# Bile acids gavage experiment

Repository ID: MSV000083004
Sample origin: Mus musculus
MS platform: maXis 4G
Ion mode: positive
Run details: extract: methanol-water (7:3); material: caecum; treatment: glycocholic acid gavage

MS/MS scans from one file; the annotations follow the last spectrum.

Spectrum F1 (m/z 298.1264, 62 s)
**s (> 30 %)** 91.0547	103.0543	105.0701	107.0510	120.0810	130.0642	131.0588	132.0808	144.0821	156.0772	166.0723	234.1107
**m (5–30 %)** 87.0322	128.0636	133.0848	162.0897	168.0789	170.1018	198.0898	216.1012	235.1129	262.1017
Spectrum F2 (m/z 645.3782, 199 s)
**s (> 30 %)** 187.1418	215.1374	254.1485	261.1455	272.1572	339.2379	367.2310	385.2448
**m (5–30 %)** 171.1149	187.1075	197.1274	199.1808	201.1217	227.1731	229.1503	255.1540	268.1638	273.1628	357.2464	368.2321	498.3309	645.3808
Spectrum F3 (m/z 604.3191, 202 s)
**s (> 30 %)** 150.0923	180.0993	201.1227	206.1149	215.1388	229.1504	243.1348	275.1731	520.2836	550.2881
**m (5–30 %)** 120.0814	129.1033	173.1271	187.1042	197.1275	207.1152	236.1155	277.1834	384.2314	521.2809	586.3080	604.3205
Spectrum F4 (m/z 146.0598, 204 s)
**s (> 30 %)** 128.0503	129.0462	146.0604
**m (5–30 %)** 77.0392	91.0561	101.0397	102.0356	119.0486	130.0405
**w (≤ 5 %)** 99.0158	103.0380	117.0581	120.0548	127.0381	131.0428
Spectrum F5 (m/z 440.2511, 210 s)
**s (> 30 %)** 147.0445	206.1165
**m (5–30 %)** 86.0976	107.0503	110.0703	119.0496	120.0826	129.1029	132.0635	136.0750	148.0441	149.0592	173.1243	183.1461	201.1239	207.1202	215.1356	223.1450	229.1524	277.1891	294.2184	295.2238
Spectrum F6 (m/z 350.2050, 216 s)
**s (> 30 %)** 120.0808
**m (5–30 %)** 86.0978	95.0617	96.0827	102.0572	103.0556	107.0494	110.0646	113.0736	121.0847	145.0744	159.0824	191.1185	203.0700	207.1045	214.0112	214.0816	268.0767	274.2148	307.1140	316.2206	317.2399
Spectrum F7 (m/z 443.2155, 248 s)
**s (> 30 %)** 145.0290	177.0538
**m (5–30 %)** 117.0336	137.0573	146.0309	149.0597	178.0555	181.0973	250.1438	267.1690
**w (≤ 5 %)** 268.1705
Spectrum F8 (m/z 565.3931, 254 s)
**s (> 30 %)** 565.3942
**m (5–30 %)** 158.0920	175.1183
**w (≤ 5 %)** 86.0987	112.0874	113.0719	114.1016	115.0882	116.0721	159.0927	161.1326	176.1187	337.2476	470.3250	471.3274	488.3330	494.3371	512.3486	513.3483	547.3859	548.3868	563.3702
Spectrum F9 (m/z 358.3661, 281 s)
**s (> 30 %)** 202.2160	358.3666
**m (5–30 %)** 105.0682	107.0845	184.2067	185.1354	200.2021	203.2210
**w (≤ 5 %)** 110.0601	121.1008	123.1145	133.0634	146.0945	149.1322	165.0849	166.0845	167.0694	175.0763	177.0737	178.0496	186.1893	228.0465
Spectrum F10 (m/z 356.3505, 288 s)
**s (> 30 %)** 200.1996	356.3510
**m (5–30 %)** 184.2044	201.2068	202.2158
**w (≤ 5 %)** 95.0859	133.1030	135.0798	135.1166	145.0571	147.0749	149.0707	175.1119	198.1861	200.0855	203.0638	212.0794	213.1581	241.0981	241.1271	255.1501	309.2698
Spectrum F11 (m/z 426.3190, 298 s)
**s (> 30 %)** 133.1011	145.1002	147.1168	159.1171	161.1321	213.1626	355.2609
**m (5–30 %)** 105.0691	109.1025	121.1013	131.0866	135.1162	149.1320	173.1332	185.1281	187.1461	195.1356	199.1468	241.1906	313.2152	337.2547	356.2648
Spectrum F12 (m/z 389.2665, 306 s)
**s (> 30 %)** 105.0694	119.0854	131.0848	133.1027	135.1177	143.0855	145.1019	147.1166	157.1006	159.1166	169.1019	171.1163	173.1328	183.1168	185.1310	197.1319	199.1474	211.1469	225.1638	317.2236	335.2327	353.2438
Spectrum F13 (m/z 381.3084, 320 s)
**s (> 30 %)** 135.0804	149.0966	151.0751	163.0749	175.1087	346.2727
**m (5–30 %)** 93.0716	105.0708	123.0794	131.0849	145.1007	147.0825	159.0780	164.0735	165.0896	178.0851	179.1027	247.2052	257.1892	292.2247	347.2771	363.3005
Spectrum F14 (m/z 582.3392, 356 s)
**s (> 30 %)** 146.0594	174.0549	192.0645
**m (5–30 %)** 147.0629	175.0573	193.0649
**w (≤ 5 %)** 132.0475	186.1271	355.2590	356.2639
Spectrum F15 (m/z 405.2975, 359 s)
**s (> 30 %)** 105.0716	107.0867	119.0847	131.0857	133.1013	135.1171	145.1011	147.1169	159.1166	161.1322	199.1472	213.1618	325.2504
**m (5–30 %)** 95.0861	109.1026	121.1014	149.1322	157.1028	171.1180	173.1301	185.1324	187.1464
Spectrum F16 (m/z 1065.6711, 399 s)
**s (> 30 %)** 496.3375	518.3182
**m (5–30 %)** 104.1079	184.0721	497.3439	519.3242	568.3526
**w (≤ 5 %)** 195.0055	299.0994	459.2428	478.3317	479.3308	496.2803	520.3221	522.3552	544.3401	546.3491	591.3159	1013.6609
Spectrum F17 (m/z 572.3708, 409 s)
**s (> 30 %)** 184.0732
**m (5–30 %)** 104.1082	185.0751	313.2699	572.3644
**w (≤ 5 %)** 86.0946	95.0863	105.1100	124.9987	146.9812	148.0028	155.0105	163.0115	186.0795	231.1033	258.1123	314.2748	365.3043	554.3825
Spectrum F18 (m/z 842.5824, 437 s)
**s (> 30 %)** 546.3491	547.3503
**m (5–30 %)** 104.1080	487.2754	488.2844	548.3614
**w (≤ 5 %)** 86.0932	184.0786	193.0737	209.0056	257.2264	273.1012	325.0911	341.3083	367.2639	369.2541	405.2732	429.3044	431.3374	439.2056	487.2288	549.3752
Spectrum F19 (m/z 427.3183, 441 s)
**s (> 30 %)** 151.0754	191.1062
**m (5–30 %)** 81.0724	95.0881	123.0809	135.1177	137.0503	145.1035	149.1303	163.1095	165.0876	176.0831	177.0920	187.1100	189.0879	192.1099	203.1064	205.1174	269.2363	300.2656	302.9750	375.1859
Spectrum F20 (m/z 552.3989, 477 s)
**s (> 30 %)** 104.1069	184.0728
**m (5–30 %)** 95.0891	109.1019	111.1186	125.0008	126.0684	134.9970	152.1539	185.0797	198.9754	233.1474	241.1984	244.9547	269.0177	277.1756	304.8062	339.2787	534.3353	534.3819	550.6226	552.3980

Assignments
F1 (298.1264): Ion C14H20NO6+, likely [M+H]+ of C14H19NO6; structure open. Estimated probability 0.96.
Peaks:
m/z 91.0547 C7H7+
m/z 103.0543 C8H7+
m/z 105.0701 C8H9+
m/z 120.0810 C8H10N+
m/z 130.0642 C9H8N+
m/z 132.0808 C9H10N+
m/z 168.0789 C9H12O3+•
m/z 198.0898 C10H14O4+•
m/z 216.1012 C13H14NO2+ loss of CH6O4
Candidates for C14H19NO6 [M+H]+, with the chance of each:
O=C(O)C(Cc1ccccc1)NCC1(O)OCC(O)C1O: 0.28
O=CC(NC(Cc1ccccc1)C(=O)O)C(O)C(O)CO (in silico): 0.05
O=C(O)C(Cc1ccccc1)N=CC(O)C(O)C(O)CO (in silico): 0.03
not listed: 0.64
F2 (645.3782): Ion C29H53N6O10+, likely [M+H]+ of C29H52N6O10; structure open. Estimated probability 0.95.
Peaks:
m/z 187.1075 C8H15N2O3+
m/z 199.1808 C11H23N2O+
m/z 272.1572 C7H22N5O6+
m/z 357.2464 C12H33N6O6+
m/z 498.3309 C24H44N5O6+
m/z 645.3808 C29H53N6O10+ (precursor)
F3 (604.3191): Formula only (level 4): C33H39F2N7O2, [M+H]+.
Peaks:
m/z 129.1033 C6H13N2O+
m/z 187.1042 C9H13F2N2+
m/z 207.1152 C6H13F2N6+
m/z 229.1504 C12H19F2N2+
m/z 236.1155 C10H14N5O2+
m/z 243.1348 C12H15N6+
m/z 275.1731 C14H21N5O+•
m/z 586.3080 C33H38F2N7O+ loss of H2O
m/z 604.3205 C33H40F2N7O2+ (precursor)
F4 (146.0598): The ion is C9H8NO+.
Peaks:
m/z 77.0392 C6H5+ loss of C3H3NO
m/z 101.0397 C8H5+ loss of CH3NO
m/z 119.0486 C8H7O+ loss of HCN
m/z 128.0503 C9H6N+ loss of H2O
m/z 130.0405 C9H6O+•
m/z 146.0604 C9H8NO+ (precursor)
F5 (440.2511): Ion C25H34N3O4+, likely [M+H]+ of C25H33N3O4; structure open.
Peaks:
m/z 110.0703 C5H8N3+
m/z 119.0496 C8H7O+
m/z 129.1029 C6H13N2O+
m/z 136.0750 C8H10NO+
m/z 147.0445 C9H7O2+
m/z 149.0592 C9H9O2+
m/z 201.1239 C9H17N2O3+
m/z 206.1165 C12H16NO2+
m/z 223.1450 C12H19N2O2+
m/z 294.2184 C16H28N3O2+
Candidates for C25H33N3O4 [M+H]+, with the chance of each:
NCCCCN(CCCNC(=O)CCc1ccc(O)cc1)C(=O)C=Cc1ccc(O)cc1 (in silico): 0.13
O=C(C=Cc1ccc(O)cc1)NCCCCNCCCNC(=O)CCc1ccc(O)cc1 (in silico): 0.09
not listed: 0.78
F6 (350.2050): Ion C18H28N3O4+, likely [M+H]+ of C18H27N3O4; structure open. Estimated probability 0.90.
Peaks:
m/z 107.0494 C7H7O+
m/z 120.0808 C8H10N+
m/z 191.1185 C11H15N2O+
m/z 203.0700 C12H11O3+
m/z 214.0816 C8H12N3O4+
Candidates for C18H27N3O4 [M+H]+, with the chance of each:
Phe-Ala-Ile, CCC(C)C(NC(=O)C(C)NC(=O)C(N)Cc1ccccc1)C(=O)O: 0.39
Phe-Leu-Ala, CC(C)CC(NC(=O)C(N)Cc1ccccc1)C(=O)NC(C)C(=O)O: 0.09
Phe-Ile-Ala, CCC(C)C(NC(=O)C(N)Cc1ccccc1)C(=O)NC(C)C(=O)O: 0.06
Phe-Ala-Leu, CC(C)CC(NC(=O)C(C)NC(=O)C(N)Cc1ccccc1)C(=O)O: 0.06
Leu-Phe-Ala, CC(C)CC(N)C(=O)NC(Cc1ccccc1)C(=O)NC(C)C(=O)O: 0.05
not listed: 0.35
F7 (443.2155): The ion is C24H31N2O6+. Estimated probability 0.95.
Peaks:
m/z 117.0336 C8H5O+
m/z 145.0290 C9H5O2+
m/z 149.0597 C9H9O2+
m/z 177.0538 C10H9O3+
m/z 181.0973 C9H13N2O2+
m/z 250.1438 C14H20NO3+
m/z 267.1690 C14H23N2O3+
F8 (565.3931): Ion C30H53N4O6+, likely [M+H]+ of C30H52N4O6; structure open. Estimated probability 0.97.
Peaks:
m/z 112.0874 C5H10N3+
m/z 113.0719 C5H9N2O+
m/z 114.1016 C5H12N3+
m/z 158.0920 C6H12N3O2+
m/z 161.1326 C12H17+
m/z 175.1183 C6H15N4O2+
m/z 337.2476 C19H33N2O3+
m/z 494.3371 C30H44N3O3+ loss of H9NO3
m/z 512.3486 C30H46N3O4+ loss of 2 H2O + NH3
m/z 547.3859 C30H51N4O5+ loss of H2O
m/z 565.3942 C30H53N4O6+ (precursor)
F9 (358.3661): The ion is C22H48NO2+. Estimated probability 0.97.
Peaks:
m/z 107.0845 C8H11+
m/z 121.1008 C9H13+
m/z 149.1322 C11H17+
m/z 184.2067 C12H26N+
m/z 200.2021 C12H26NO+
m/z 202.2160 C12H28NO+
m/z 358.3666 C22H48NO2+ (precursor)
F10 (356.3505): The ion is C22H46NO2+.
Peaks:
m/z 95.0859 C7H11+
m/z 135.1166 C10H15+
m/z 198.1861 C12H24NO+
m/z 200.1996 C12H26NO+
m/z 202.2158 C12H28NO+
m/z 356.3510 C22H46NO2+ (precursor)
F11 (426.3190): The ion is C24H44NO5+. Estimated probability 1.00.
Peaks:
m/z 105.0691 C8H9+
m/z 121.1013 C9H13+
m/z 131.0866 C10H11+
m/z 133.1011 C10H13+
m/z 135.1162 C10H15+
m/z 145.1002 C11H13+
m/z 147.1168 C11H15+
m/z 149.1320 C11H17+
m/z 159.1171 C12H15+
m/z 161.1321 C12H17+
m/z 173.1332 C13H17+
m/z 199.1468 C15H19+
m/z 213.1626 C16H21+
m/z 313.2152 C21H29O2+
m/z 337.2547 C24H33O+ loss of H11NO4
m/z 355.2609 C24H35O2+ loss of H9NO3
F12 (389.2665): The ion is C24H37O4+.
Peaks:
m/z 105.0694 C8H9+
m/z 119.0854 C9H11+
m/z 131.0848 C10H11+
m/z 135.1177 C10H15+
m/z 143.0855 C11H11+
m/z 145.1019 C11H13+
m/z 147.1166 C11H15+
m/z 157.1006 C12H13+
m/z 159.1166 C12H15+
m/z 169.1019 C13H13+
m/z 171.1163 C13H15+
m/z 173.1328 C13H17+
m/z 183.1168 C14H15+
m/z 197.1319 C15H17+
m/z 199.1474 C15H19+
m/z 211.1469 C16H19+
m/z 225.1638 C17H21+
F13 (381.3084): Tentative composition C22H41N2O3+.
Peaks:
m/z 105.0708 C8H9+
m/z 123.0794 C8H11O+
m/z 131.0849 C10H11+
m/z 135.0804 C9H11O+
m/z 145.1007 C11H13+
m/z 149.0966 C10H13O+
m/z 151.0751 C9H11O2+
m/z 163.0749 C10H11O2+
m/z 175.1087 C7H15N2O3+
m/z 178.0851 C10H12NO2+
m/z 247.2052 C17H27O+
m/z 346.2727 C22H36NO2+ loss of H2O + NH3
m/z 363.3005 C22H39N2O2+ loss of H2O
F14 (582.3392): Ion C34H48NO7+, likely [M+H]+ of C34H47NO7; structure open. Estimated probability 0.94.
Peaks:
m/z 146.0594 C9H8NO+
m/z 174.0549 C10H8NO2+
m/z 192.0645 C10H10NO3+
m/z 193.0649 C14H9O+
Candidates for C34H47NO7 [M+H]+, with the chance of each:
CC(CCC(=O)O)C1CCC2C3C(O)CC4CC(OC(=O)CC5C(=O)Nc6ccccc65)CCC4(C)C3CC(O)C12C (in silico): 0.17
not listed: 0.83
F15 (405.2975): The ion is C25H41O4+. Estimated probability 1.00.
Peaks:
m/z 95.0861 C7H11+
m/z 119.0847 C9H11+
m/z 121.1014 C9H13+
m/z 131.0857 C10H11+
m/z 133.1013 C10H13+
m/z 135.1171 C10H15+
m/z 145.1011 C11H13+
m/z 147.1169 C11H15+
m/z 149.1322 C11H17+
m/z 159.1166 C12H15+
m/z 161.1322 C12H17+
m/z 185.1324 C14H17+
m/z 199.1472 C15H19+
m/z 325.2504 C23H33O+ loss of C2H8O3
F16 (1065.6711): No confident match or formula.
F17 (572.3708): [M+H]+ of LPC 22:4, C30H54NO7P.
Peaks:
m/z 184.0732 C5H15NO4P+
m/z 572.3644 C30H55NO7P+ (precursor)
F18 (842.5824): No confident match or formula.
F19 (427.3183): The ion is C28H43O3+. Likely class: Prenol lipids. Estimated probability 0.91.
Peaks:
m/z 123.0809 C8H11O+
m/z 135.1177 C10H15+
m/z 151.0754 C9H11O2+
m/z 177.0920 C11H13O2+
m/z 191.1062 C12H15O2+
m/z 203.1064 C13H15O2+
F20 (552.3989): LPC 20:0, C28H58NO7P, [M+H]+; lysophosphatidylcholine by its class-specific fragments.
Peaks:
m/z 104.1069 C5H14NO+
m/z 109.1019 C8H13+
m/z 125.0008 C2H6O4P+
m/z 184.0728 C5H15NO4P+
m/z 185.0797 C9H13O4+
m/z 552.3980 C28H59NO7P+ (precursor)
